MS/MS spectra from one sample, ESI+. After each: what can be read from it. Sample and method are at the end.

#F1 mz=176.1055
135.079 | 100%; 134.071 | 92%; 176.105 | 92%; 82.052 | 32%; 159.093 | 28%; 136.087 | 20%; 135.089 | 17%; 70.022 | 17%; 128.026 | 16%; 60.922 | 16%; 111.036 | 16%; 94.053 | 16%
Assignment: The ion is C9H15NNaO+. Another ion of the same compound would help confirm this. tR 11.0 min.

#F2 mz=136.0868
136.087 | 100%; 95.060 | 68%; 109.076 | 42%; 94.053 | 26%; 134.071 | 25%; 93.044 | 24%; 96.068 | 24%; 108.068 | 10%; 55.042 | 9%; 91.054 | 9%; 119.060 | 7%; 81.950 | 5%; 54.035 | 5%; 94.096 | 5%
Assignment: The ion is C7H10N3+. tR 11.4 min.
Annotated peaks: 54.035: C3H4N+ loss of C4H6N2 | 93.044: C5H5N2+ loss of C2H5N | 95.060: C5H7N2+ loss of C2H3N | 109.076: C6H9N2+ loss of HCN | 119.060: C7H7N2+ loss of NH3 | 136.087: precursor

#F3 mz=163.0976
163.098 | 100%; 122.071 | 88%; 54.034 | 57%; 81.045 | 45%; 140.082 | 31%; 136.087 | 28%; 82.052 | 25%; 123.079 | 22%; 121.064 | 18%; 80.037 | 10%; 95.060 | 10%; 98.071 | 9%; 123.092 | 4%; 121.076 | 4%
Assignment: The ion is C8H11N4+. tR 11.3 min.
Annotated peaks: 54.034: C3H4N+ loss of C5H7N3 | 81.045: C4H5N2+ loss of C4H6N2 | 95.060: C5H7N2+ loss of C3H4N2 | 98.071: C4H8N3+ loss of C4H3N | 121.076: C7H9N2+ loss of CH2N2 | 122.071: C6H8N3+ loss of C2H3N | 123.092: C7H11N2+ loss of CN2 | 136.087: C7H10N3+ loss of HCN | 163.098: precursor

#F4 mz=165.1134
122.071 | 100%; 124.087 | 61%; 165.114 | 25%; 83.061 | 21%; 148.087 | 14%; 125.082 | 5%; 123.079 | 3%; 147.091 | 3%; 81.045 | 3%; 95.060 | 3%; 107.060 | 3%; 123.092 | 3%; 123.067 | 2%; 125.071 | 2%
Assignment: The ion is C8H13N4+. tR 11.8 min.
Annotated peaks: 83.061: C4H7N2+ loss of C4H6N2 | 122.071: C6H8N3+ loss of C2H5N | 124.087: C6H10N3+ loss of C2H3N | 125.082: C5H9N4+ loss of C3H4 | 148.087: C8H10N3+ loss of NH3 | 165.114: precursor

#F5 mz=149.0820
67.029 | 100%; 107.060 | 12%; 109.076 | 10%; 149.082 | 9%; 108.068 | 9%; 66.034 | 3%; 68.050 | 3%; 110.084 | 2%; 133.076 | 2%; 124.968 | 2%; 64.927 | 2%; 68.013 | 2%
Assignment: The ion is C7H9N4+. tR 11.7 min.
Annotated peaks: 67.029: C3H3N2+ loss of C4H6N2 | 107.060: C6H7N2+ loss of CH2N2 | 109.076: C6H9N2+ loss of CN2 | 149.082: precursor

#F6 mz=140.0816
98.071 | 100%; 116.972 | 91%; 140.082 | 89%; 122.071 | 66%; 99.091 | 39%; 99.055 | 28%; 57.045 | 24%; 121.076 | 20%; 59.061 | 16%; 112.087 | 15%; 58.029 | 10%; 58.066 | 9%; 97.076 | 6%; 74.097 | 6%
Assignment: Ion C6H10N3O+, likely [M+H]+ of C6H9N3O; structure open. Likely class: Organonitrogen compounds. tR 11.1 min.
Annotated peaks: 57.045: C2H5N2+ loss of C4H5NO | 58.029: C2H4NO+ loss of C4H6N2 | 58.066: C3H8N+ loss of C3H2N2O | 59.061: C2H7N2+ loss of C4H3NO | 97.076: C5H9N2+ loss of HNCO | 98.071: C4H8N3+ loss of C2H2O | 99.055: C4H7N2O+ loss of C2H3N | 112.087: C5H10N3+ loss of CO | 122.071: C6H8N3+ loss of H2O | 140.082: precursor

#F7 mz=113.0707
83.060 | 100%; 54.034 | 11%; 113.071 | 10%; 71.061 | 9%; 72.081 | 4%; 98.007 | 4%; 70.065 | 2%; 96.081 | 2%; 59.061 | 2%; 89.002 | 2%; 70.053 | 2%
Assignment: The ion is C5H9N2O+. tR 11.8 min.
Annotated peaks: 54.034: C3H4N+ loss of C2H5NO | 71.061: C3H7N2+ loss of C2H2O | 83.060: C4H7N2+ loss of CH2O | 113.071: precursor
Ranked candidates for C5H8N2O [M+H]+: 2H-pyrimidin-1-ylmethanol, OCN1C=CC=NC1: 0.12 | N#CCCN1COC1 (in silico): 0.03 | something else: 0.85

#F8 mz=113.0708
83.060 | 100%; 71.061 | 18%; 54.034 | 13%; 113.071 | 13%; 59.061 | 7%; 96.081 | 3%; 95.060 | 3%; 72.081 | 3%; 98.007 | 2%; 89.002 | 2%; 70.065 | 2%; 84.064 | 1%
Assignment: Ion C5H9N2O+, likely [M+H]+ of C5H8N2O; structure open. tR 11.3 min.
Annotated peaks: 54.034: C3H4N+ loss of C2H5NO | 59.061: C2H7N2+ loss of C3H2O | 71.061: C3H7N2+ loss of C2H2O | 83.060: C4H7N2+ loss of CH2O | 113.071: precursor

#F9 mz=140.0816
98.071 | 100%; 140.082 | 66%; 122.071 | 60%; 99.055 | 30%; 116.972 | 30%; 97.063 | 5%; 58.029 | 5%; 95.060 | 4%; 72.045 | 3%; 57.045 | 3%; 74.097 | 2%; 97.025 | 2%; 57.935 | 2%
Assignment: Ion C6H10N3O+, likely [M+H]+ of C6H9N3O; structure open. Likely class: Organonitrogen compounds. tR 11.6 min.
Annotated peaks: 58.029: C2H4NO+ loss of C4H6N2 | 95.060: C5H7N2+ loss of CH3NO | 98.071: C4H8N3+ loss of C2H2O | 99.055: C4H7N2O+ loss of C2H3N | 122.071: C6H8N3+ loss of H2O | 140.082: precursor

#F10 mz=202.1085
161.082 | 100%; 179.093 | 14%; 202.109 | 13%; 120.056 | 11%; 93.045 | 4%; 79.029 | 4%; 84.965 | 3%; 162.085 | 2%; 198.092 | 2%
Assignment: The ion is C10H12N5+. tR 11.6 min.
Annotated peaks: 120.056: C6H6N3+ loss of C4H6N2 | 161.082: C8H9N4+ loss of C2H3N | 202.109: precursor

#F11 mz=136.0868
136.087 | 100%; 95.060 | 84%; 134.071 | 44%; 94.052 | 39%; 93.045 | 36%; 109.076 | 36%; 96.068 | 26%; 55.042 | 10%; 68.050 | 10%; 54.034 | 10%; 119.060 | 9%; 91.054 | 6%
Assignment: The ion is C7H10N3+. tR 11.7 min.
Annotated peaks: 54.034: C3H4N+ loss of C4H6N2 | 68.050: C4H6N+ loss of C3H4N2 | 93.045: C5H5N2+ loss of C2H5N | 95.060: C5H7N2+ loss of C2H3N | 109.076: C6H9N2+ loss of HCN | 119.060: C7H7N2+ loss of NH3 | 136.087: precursor

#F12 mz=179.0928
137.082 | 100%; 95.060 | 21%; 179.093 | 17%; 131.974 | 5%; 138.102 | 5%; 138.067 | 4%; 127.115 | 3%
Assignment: The ion is C8H11N4O+. tR 11.5 min.
Annotated peaks: 95.060: C5H7N2+ loss of C3H4N2O | 137.082: C6H9N4+ loss of C2H2O | 138.067: C6H8N3O+ loss of C2H3N | 179.093: precursor

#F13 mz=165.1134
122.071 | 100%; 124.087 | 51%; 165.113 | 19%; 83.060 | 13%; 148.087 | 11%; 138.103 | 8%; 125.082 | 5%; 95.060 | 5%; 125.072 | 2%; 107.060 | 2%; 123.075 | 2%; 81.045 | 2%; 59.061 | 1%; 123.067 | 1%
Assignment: The ion is C8H13N4+. tR 11.5 min.
Annotated peaks: 83.060: C4H7N2+ loss of C4H6N2 | 95.060: C5H7N2+ loss of C3H6N2 | 122.071: C6H8N3+ loss of C2H5N | 124.087: C6H10N3+ loss of C2H3N | 125.082: C5H9N4+ loss of C3H4 | 138.103: C7H12N3+ loss of HCN | 148.087: C8H10N3+ loss of NH3 | 165.113: precursor

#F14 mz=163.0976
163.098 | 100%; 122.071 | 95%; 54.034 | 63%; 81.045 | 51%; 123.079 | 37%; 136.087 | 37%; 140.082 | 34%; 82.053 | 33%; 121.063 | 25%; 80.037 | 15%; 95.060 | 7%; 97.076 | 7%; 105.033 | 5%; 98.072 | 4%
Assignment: The ion is C8H11N4+. tR 11.5 min.
Annotated peaks: 54.034: C3H4N+ loss of C5H7N3 | 81.045: C4H5N2+ loss of C4H6N2 | 95.060: C5H7N2+ loss of C3H4N2 | 97.076: C5H9N2+ loss of C3H2N2 | 122.071: C6H8N3+ loss of C2H3N | 136.087: C7H10N3+ loss of HCN | 163.098: precursor

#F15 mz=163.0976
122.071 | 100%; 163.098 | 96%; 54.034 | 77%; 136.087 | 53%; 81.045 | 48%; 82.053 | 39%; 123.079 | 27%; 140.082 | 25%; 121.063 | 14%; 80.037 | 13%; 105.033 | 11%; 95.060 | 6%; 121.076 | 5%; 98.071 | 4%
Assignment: The ion is C8H11N4+. tR 11.8 min.
Annotated peaks: 54.034: C3H4N+ loss of C5H7N3 | 81.045: C4H5N2+ loss of C4H6N2 | 95.060: C5H7N2+ loss of C3H4N2 | 121.076: C7H9N2+ loss of CH2N2 | 122.071: C6H8N3+ loss of C2H3N | 136.087: C7H10N3+ loss of HCN | 163.098: precursor

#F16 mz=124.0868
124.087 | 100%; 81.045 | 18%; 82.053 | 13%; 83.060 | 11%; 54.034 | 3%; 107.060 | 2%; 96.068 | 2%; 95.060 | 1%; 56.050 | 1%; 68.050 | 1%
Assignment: The ion is C6H10N3+. tR 11.6 min.
Annotated peaks: 54.034: C3H4N+ loss of C3H6N2 | 56.050: C3H6N+ loss of C3H4N2 | 68.050: C4H6N+ loss of C2H4N2 | 81.045: C4H5N2+ loss of C2H5N | 83.060: C4H7N2+ loss of C2H3N | 95.060: C5H7N2+ loss of CH3N | 107.060: C6H7N2+ loss of NH3 | 124.087: precursor

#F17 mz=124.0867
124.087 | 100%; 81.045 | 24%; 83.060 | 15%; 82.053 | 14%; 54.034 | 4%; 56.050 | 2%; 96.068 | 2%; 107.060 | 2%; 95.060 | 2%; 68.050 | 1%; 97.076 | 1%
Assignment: The ion is C6H10N3+. tR 11.8 min.
Annotated peaks: 54.034: C3H4N+ loss of C3H6N2 | 56.050: C3H6N+ loss of C3H4N2 | 68.050: C4H6N+ loss of C2H4N2 | 81.045: C4H5N2+ loss of C2H5N | 83.060: C4H7N2+ loss of C2H3N | 95.060: C5H7N2+ loss of CH3N | 107.060: C6H7N2+ loss of NH3 | 124.087: precursor

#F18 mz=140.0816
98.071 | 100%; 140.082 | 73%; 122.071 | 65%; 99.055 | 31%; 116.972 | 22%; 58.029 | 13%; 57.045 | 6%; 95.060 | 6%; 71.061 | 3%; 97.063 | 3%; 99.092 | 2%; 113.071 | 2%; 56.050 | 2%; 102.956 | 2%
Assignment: The ion is C6H10N3O+. Likely class: Organonitrogen compounds. tR 11.9 min.
Annotated peaks: 57.045: C2H5N2+ loss of C4H5NO | 58.029: C2H4NO+ loss of C4H6N2 | 95.060: C5H7N2+ loss of CH3NO | 98.071: C4H8N3+ loss of C2H2O | 99.055: C4H7N2O+ loss of C2H3N | 122.071: C6H8N3+ loss of H2O | 140.082: precursor

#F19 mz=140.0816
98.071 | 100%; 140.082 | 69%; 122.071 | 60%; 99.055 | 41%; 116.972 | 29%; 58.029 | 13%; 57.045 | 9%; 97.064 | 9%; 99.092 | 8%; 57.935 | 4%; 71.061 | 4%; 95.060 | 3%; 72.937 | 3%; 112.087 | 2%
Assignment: The ion is C6H10N3O+. Likely class: Organonitrogen compounds. tR 11.4 min.
Annotated peaks: 57.045: C2H5N2+ loss of C4H5NO | 58.029: C2H4NO+ loss of C4H6N2 | 71.061: C3H7N2+ loss of C3H3NO | 98.071: C4H8N3+ loss of C2H2O | 99.055: C4H7N2O+ loss of C2H3N | 122.071: C6H8N3+ loss of H2O | 140.082: precursor

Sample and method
Mass spectrometer: Q Exactive
Study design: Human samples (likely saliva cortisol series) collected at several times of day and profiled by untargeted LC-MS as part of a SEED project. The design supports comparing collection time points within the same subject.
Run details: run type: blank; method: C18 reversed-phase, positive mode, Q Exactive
Dataset: SEED - - part 1 Jan 2018
